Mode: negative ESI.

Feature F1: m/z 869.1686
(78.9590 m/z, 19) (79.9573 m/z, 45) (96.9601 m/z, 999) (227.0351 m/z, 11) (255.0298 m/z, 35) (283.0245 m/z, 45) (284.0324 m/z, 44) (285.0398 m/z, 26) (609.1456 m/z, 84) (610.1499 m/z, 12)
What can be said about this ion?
Not annotated. Energy setting: 27.5.

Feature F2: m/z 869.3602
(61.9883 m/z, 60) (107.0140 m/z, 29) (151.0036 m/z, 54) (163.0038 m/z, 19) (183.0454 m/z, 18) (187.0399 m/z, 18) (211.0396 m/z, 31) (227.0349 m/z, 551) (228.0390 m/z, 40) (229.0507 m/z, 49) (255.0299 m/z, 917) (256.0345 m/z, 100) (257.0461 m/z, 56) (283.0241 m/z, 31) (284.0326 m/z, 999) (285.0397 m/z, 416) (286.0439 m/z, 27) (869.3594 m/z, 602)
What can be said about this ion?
Unassigned. Energy setting: 27.5.

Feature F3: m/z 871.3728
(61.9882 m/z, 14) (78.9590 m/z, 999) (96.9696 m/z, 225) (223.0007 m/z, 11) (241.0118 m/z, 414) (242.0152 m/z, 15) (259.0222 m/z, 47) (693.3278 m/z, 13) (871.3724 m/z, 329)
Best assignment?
Unassigned. Energy setting: 27.5.

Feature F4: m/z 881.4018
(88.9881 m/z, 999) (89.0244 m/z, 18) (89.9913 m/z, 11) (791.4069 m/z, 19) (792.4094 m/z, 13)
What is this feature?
No annotation. Energy setting: 27.5.

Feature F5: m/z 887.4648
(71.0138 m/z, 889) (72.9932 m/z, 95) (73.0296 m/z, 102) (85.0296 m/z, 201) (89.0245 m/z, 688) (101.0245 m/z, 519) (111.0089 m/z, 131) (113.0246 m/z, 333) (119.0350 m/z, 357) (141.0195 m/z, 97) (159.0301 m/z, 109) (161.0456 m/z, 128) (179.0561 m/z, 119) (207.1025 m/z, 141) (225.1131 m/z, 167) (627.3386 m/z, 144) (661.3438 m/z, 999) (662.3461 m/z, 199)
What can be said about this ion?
The ion is C44H71O18-. Energy setting: 27.5.
Peak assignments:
  661.3438: C32H53O14-
  627.3386: C32H51O12-
  225.1131: C12H17O4-
  207.1025: C12H15O3-
  179.0561: C6H11O6-
  161.0456: C6H9O5-
  159.0301: C6H7O5-
  141.0195: C6H5O4-
  119.0350: C4H7O4-
  113.0246: C5H5O3-
  111.0089: C5H3O3-
  101.0245: C4H5O3-
  89.0245: C3H5O3-
  85.0296: C4H5O2-
  73.0296: C3H5O2-
  72.9932: C2HO3-
  71.0138: C3H3O2-

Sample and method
Study organism: Lycium chinense
Instrument: Q Exactive
Project: Reference metabolome of Lycium chinense, several tissues, redundant spectra removed
